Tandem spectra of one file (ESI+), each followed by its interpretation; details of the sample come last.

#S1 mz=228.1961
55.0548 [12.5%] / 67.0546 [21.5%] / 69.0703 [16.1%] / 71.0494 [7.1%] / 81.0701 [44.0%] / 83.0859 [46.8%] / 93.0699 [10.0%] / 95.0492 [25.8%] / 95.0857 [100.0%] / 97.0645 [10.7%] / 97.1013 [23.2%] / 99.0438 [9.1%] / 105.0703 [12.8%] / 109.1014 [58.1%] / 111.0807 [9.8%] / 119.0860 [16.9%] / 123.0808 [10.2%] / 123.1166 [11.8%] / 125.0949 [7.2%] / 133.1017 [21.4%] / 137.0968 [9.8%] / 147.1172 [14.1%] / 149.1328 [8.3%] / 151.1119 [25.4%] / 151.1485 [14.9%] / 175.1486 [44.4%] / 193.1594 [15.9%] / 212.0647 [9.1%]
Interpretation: Composition C13H26NO2+; not identified further. It comes off at 4.4 min.

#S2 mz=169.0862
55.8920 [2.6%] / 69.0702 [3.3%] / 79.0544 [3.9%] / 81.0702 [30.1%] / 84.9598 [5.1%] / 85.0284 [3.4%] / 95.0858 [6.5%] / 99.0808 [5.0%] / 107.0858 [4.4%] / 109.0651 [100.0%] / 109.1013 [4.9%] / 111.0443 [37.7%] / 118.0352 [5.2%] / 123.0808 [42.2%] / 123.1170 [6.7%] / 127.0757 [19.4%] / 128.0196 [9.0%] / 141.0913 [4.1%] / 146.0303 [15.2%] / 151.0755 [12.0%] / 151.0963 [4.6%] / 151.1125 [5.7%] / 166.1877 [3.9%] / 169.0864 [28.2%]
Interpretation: Composition C9H13O3+; not identified further. It comes off at 4.4 min.

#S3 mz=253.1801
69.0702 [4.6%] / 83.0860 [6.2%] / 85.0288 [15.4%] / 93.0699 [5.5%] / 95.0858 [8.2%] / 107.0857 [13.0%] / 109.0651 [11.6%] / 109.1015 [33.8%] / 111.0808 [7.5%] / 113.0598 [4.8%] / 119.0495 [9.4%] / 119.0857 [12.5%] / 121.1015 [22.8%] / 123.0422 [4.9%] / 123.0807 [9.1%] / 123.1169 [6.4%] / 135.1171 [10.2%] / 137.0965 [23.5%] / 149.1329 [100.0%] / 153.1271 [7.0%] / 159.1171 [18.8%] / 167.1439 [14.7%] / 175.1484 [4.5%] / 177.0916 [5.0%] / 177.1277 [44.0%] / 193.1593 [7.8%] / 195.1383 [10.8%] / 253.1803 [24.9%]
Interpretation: Likely formula C15H24O3 ([M+H]+, ion C15H25O3+). It comes off at 4.4 min.

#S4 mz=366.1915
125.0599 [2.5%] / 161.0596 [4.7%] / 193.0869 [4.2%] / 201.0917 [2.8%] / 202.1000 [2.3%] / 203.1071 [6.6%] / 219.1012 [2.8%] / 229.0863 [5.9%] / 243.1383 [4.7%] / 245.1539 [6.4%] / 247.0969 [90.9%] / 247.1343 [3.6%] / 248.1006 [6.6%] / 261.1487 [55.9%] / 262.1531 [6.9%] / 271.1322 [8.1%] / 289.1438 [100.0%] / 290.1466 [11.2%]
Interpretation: Likely formula C19H24O6 ([M+NH4]+, ion C19H28NO6+). It comes off at 4.4 min.

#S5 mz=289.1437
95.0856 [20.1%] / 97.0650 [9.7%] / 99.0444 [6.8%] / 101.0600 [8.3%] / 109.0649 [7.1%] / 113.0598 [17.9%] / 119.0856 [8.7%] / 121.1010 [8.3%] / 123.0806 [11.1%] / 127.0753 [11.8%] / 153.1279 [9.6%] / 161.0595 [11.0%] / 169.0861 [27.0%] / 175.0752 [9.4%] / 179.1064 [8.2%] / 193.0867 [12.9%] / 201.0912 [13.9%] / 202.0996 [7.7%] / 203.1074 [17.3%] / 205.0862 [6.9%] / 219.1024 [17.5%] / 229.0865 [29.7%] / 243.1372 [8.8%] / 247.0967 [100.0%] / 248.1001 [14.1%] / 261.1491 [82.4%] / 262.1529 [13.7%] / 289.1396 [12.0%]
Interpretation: Composition C17H21O4+; not identified further. It comes off at 4.4 min.

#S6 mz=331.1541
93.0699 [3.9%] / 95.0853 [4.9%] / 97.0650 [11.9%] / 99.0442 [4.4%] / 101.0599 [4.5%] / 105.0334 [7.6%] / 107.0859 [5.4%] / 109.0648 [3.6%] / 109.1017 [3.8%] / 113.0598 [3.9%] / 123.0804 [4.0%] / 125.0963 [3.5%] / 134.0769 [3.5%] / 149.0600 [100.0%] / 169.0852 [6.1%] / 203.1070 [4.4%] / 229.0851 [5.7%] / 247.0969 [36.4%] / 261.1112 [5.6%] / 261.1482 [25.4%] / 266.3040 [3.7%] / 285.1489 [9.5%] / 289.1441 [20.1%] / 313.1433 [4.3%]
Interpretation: Composition C19H23O5+; not identified further. It comes off at 4.4 min.

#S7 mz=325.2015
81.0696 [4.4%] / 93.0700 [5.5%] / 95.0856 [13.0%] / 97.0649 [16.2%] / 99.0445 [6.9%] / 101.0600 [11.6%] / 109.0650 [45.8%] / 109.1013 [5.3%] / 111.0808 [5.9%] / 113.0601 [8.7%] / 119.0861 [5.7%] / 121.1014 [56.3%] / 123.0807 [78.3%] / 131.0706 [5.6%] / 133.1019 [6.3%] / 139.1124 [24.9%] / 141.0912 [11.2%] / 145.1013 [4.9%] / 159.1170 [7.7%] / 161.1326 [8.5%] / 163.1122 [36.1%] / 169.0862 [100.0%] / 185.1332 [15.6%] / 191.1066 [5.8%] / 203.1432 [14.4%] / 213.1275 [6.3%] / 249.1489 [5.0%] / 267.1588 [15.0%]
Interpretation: Composition C18H29O5+; not identified further. It comes off at 4.5 min.

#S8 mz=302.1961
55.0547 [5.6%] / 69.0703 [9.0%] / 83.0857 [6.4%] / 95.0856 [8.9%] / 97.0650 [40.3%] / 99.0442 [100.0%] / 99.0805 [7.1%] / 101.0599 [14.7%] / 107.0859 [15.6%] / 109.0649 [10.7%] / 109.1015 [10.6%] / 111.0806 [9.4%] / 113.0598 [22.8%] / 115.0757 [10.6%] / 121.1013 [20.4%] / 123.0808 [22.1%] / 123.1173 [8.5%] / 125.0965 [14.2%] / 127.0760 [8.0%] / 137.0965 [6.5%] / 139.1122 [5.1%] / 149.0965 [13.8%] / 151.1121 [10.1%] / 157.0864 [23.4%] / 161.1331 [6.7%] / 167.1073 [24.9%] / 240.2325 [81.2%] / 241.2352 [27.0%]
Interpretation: Likely formula C15H24O5 ([M+NH4]+, ion C15H28NO5+). It comes off at 4.5 min.

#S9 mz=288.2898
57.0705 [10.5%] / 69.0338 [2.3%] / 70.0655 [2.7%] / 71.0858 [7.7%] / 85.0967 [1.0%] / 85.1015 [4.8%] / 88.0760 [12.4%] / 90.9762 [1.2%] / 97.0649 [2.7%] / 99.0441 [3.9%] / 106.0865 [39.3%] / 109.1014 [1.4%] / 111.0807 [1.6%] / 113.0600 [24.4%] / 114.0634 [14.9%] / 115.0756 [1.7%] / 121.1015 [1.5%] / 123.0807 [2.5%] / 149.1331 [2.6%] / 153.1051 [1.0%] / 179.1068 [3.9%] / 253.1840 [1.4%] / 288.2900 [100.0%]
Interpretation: Composition C17H38NO2+; not identified further. It comes off at 4.5 min.

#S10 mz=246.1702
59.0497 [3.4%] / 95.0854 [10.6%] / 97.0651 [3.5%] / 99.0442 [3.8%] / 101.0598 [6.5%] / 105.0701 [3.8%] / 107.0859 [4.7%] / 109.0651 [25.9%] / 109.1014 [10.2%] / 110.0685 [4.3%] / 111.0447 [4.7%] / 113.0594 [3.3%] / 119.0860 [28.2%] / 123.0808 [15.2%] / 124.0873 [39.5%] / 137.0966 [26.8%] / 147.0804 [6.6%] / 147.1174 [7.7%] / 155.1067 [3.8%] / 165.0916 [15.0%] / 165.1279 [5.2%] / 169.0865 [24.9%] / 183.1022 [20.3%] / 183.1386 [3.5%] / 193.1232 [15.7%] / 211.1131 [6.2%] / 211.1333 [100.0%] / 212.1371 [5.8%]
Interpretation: Likely formula C12H20O4 ([M+NH4]+, ion C12H24NO4+). It comes off at 4.5 min.

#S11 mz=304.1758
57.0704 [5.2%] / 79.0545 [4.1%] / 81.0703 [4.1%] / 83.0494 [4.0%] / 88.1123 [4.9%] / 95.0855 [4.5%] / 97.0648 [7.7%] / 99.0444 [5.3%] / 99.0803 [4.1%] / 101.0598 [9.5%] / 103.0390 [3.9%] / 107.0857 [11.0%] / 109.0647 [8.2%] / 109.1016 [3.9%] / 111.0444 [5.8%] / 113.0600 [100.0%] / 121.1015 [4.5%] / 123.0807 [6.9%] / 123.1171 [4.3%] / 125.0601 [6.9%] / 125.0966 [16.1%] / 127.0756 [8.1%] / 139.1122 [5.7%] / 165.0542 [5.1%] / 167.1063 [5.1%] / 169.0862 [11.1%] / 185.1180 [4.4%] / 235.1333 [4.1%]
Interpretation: Likely formula C14H22O6 ([M+NH4]+, ion C14H26NO6+). It comes off at 4.6 min.

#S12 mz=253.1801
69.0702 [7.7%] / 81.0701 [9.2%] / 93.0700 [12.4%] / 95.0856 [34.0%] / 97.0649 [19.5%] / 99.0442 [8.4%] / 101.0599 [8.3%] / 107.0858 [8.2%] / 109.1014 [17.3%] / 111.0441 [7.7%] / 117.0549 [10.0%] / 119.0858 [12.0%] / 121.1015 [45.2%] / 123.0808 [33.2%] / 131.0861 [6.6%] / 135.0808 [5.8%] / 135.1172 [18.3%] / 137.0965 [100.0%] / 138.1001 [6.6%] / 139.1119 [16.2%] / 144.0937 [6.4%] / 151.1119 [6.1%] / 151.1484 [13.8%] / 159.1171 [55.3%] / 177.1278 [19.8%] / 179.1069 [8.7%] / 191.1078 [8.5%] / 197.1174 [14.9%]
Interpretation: Likely formula C15H24O3 ([M+H]+, ion C15H25O3+). It comes off at 4.6 min.

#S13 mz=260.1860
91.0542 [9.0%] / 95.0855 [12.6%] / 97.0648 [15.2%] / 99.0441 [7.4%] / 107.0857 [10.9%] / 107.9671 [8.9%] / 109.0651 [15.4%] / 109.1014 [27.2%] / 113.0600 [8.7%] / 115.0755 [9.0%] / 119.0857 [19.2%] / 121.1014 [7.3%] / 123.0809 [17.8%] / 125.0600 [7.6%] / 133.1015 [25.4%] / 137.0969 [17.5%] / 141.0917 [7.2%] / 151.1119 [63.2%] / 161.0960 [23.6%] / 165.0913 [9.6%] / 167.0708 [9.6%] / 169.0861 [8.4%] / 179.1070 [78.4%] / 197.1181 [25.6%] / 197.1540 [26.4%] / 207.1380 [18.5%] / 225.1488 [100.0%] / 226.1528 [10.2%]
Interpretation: Composition C13H26NO4+; not identified further. It comes off at 4.6 min.

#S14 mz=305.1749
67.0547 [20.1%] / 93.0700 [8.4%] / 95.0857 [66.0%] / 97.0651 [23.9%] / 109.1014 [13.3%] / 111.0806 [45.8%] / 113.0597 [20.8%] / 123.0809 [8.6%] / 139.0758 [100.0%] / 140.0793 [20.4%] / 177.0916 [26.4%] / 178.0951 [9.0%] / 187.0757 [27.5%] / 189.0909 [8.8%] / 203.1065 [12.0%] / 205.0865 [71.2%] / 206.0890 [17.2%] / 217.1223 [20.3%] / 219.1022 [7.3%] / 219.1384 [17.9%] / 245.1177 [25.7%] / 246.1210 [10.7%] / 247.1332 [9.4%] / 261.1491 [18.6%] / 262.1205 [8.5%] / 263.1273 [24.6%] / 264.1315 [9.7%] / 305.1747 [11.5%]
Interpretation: Composition C18H25O4+; not identified further. It comes off at 4.7 min.

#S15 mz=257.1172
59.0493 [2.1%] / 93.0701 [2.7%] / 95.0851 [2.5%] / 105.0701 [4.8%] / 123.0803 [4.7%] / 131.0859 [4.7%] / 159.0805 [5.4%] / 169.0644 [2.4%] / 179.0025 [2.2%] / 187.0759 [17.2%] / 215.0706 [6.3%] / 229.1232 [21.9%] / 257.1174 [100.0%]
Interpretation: Composition C16H17O3+; not identified further. It comes off at 4.7 min.

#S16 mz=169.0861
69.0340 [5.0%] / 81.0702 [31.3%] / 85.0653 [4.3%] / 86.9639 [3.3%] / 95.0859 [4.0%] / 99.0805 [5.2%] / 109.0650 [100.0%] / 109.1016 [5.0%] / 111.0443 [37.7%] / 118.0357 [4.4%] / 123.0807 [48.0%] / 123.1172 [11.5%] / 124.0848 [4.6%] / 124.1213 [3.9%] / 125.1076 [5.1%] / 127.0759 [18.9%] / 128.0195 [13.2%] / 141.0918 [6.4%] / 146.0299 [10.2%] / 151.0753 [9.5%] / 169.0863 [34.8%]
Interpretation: Composition C9H13O3+; not identified further. It comes off at 4.7 min.

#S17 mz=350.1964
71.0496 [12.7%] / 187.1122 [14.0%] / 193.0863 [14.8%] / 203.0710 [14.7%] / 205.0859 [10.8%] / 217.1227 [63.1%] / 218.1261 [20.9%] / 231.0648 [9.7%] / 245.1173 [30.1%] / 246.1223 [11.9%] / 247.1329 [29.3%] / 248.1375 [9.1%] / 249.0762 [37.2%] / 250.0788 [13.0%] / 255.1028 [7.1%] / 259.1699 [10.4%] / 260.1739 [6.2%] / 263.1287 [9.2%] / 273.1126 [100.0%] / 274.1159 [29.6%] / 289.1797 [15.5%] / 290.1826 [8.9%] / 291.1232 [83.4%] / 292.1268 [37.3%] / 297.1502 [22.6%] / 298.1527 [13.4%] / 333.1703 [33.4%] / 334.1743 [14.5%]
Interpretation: Likely formula C19H24O5 ([M+NH4]+, ion C19H28NO5+). It comes off at 4.8 min.

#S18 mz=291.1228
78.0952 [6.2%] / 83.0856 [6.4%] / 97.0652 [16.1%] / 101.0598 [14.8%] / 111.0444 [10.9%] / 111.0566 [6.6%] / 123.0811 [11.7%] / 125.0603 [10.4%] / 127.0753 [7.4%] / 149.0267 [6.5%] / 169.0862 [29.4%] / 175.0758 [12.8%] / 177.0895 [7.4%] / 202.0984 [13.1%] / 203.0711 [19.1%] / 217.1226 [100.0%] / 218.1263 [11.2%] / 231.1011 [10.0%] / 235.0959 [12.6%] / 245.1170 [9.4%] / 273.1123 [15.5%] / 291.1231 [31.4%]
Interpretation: Composition C16H19O5+; not identified further. It comes off at 4.8 min.

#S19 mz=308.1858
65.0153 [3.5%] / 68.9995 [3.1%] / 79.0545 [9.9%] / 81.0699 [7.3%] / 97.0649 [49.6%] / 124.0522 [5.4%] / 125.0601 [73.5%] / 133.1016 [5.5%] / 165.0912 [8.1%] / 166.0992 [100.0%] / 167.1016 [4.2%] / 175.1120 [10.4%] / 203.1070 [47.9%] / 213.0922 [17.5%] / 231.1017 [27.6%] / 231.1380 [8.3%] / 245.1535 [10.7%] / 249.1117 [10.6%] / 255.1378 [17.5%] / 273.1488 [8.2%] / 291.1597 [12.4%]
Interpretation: Composition C17H26NO4+; not identified further. It comes off at 4.8 min.

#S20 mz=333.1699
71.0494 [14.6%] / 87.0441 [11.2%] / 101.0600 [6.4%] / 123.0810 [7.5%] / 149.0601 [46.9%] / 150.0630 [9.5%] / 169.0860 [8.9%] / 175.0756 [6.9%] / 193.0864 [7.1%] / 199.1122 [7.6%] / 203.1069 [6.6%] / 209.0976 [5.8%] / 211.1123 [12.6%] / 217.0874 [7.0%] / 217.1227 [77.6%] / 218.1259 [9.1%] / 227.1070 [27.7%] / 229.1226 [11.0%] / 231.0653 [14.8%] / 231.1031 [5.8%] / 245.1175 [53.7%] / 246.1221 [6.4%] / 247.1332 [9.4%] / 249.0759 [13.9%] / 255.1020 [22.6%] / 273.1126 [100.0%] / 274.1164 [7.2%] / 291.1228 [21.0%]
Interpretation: Composition C19H25O5+; not identified further. It comes off at 4.8 min.

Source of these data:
Organism or sample type: Homo sapiens
MS platform: Q Exactive
Sample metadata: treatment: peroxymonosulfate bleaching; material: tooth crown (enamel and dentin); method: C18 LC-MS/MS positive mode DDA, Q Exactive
Title: phase 3 300 human teeth samples
